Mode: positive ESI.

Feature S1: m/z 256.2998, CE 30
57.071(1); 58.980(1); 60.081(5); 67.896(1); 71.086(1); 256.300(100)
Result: Composition C17H38N+; not identified further. Elutes at 15.1 min.

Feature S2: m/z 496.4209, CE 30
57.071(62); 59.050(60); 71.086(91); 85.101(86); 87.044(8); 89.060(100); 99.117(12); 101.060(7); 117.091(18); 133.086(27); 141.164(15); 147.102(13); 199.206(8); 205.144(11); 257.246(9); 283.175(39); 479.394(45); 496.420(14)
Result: C26H58NO7+; most likely C26H54O7 as [M+NH4]+. No structure assigned. Class: Organooxygen compounds. Elutes at 15.2 min.
Possible structures for C26H54O7 [M+NH4]+ (probability): 3,6,9,12,15,18-Hexaoxadotriacontan-1-ol, CCCCCCCCCCCCCCOCCOCCOCCOCCOCCOCCO 0.30; CCCCCCCCCCCCOCCOCCOCCOCCOCCOCCOCC 0.04; other 0.66

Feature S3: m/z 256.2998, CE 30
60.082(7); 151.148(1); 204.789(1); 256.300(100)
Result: Composition C17H38N+; not identified further. Class: Organonitrogen compounds. Elutes at 15.4 min.

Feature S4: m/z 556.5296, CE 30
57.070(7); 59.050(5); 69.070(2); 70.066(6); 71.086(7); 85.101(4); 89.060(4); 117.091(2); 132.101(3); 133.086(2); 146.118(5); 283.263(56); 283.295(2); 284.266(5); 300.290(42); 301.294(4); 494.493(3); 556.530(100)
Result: Fragment formulas: 300.290 C18H38NO2+, 283.263 C18H35O2+, 146.118 C7H16NO2+, 71.086 C5H11+, 70.066 C4H8N+, 57.070 C4H9+. Tentative composition C34H70NO4+. Elutes at 15.4 min.

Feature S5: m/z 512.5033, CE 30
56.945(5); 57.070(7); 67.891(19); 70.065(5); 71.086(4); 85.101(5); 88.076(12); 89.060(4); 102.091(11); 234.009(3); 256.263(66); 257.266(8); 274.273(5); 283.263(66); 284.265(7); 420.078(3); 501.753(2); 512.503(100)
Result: Composition C32H66NO3+; not identified further. Elutes at 15.7 min.

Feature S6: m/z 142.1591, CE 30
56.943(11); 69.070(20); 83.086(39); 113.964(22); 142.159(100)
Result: Composition C9H20N+; not identified further. Elutes at 17.8 min.

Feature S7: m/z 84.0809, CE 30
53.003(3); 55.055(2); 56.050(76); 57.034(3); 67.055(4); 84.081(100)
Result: Composition C5H10N+; not identified further. Elutes at 18.4 min.

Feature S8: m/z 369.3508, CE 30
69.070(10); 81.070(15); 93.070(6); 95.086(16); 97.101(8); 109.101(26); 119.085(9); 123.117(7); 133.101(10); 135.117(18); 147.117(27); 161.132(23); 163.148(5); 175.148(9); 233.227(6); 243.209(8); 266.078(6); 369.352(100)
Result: Composition C27H45+; not identified further. Class: Steroids and steroid derivatives. Elutes at 18.4 min.

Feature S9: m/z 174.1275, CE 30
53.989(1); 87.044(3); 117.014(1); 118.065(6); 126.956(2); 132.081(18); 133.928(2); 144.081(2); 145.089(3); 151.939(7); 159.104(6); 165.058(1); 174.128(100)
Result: Composition C12H16N+; not identified further. Elutes at 18.4 min.
Possible structures for C12H15N [M+H]+ (probability): 2,2,4-Trimethyl-1,2-dihydroquinoline, CC1=CC(C)(C)Nc2ccccc21 0.47; other 0.53

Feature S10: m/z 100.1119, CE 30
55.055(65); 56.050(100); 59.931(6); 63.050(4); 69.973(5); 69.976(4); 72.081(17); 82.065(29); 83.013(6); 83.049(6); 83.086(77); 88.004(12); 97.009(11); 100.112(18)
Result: C6H14N+; most likely C6H13N as [M+H]+. No structure assigned. Elutes at 18.6 min.
Possible structures for C6H13N [M+H]+ (probability): Cyclohexylamine, NC1CCCCC1 0.29; other 0.71

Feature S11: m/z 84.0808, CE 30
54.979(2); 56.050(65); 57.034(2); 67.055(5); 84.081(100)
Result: Composition C5H10N+; not identified further. May be an in-source fragment. Elutes at 18.6 min.

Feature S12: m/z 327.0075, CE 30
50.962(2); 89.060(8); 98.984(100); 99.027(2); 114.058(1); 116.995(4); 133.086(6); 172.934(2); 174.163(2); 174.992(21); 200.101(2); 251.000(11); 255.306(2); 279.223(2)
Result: Tentative composition C9H19Cl3O4P+. Elutes at 18.6 min.
Possible structures for C9H18Cl3O4P [M+H]+ (probability): Tris(2-chloropropyl) phosphate, CC(Cl)COP(=O)(OCC(C)Cl)OCC(C)Cl 0.19; Tris(1-chloro-2-propyl)phosphate, CC(CCl)OP(=O)(OC(C)CCl)OC(C)CCl 0.17; bis(1-chloropropan-2-yl) 2-chloropropyl phosphate, CC(Cl)COP(=O)(OC(C)CCl)OC(C)CCl 0.06; 1-chloropropan-2-yl bis(2-chloropropyl) phosphate, CC(Cl)COP(=O)(OCC(C)Cl)OC(C)CCl 0.04; Tris(3-chloropropyl) phosphate, O=P(OCCCCl)(OCCCCl)OCCCCl 0.04; other 0.50

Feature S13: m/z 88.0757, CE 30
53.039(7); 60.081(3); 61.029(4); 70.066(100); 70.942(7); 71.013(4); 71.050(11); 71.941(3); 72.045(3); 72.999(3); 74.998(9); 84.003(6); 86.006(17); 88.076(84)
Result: C4H10NO+; most likely C4H9NO as [M+H]+. No structure assigned. Elutes at 18.7 min.

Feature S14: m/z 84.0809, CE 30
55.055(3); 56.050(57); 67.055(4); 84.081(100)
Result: Composition C5H10N+; not identified further. Elutes at 18.9 min.
Possible structures (probability): Prolinol, OCC1CCCN1 as [M+H-H2O]+ 0.14; piperidin-3-ol, OC1CCCNC1 as [M+H-H2O]+ 0.10; Tetrahydropyridine, C1=CNCCC1 as [M+H]+ 0.05; other 0.71

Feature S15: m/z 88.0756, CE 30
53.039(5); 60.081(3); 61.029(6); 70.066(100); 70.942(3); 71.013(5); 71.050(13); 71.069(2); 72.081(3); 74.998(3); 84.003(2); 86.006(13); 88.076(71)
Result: Peaks explained: 71.050 C4H7O+, 70.066 C4H8N+, 53.039 C4H5+. C4H10NO+; most likely C4H9NO as [M+H]+. No structure assigned. Elutes at 19.0 min.

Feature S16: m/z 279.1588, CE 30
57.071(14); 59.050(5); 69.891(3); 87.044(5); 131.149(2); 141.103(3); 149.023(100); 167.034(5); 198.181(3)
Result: Fragment formulas: 149.023 C8H5O3+, 57.071 C4H9+. Composition C16H23O4+; not identified further. Class: Benzene and substituted derivatives. Elutes at 19.1 min.

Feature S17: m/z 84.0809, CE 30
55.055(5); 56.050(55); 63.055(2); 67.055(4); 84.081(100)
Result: Main product ions: 56.050 C3H6N+, 55.055 C4H7+. Composition C5H10N+; not identified further. Elutes at 19.1 min.
Possible structures (probability): Prolinol, OCC1CCCN1 as [M+H-H2O]+ 0.14; piperidin-3-ol, OC1CCCNC1 as [M+H-H2O]+ 0.10; Tetrahydropyridine, C1=CNCCC1 as [M+H]+ 0.05; other 0.71

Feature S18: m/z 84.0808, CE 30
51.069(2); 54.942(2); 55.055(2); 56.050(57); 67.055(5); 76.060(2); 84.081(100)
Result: Composition C5H10N+; not identified further. May be an in-source fragment. Elutes at 19.4 min.

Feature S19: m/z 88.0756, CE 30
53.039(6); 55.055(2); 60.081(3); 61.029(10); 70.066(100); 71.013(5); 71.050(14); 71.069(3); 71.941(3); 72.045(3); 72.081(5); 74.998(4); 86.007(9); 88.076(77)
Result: Assigned ions: 71.050 C4H7O+, 70.066 C4H8N+. C4H10NO+; most likely C4H9NO as [M+H]+. No structure assigned. Elutes at 19.5 min.

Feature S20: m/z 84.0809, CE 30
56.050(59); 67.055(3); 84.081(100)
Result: Fragments: 67.055 C5H7+, 56.050 C3H6N+. Composition C5H10N+; not identified further. May be an in-source fragment. Elutes at 19.6 min.

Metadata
MS platform: Thermo Scientific Q Exactive Plus
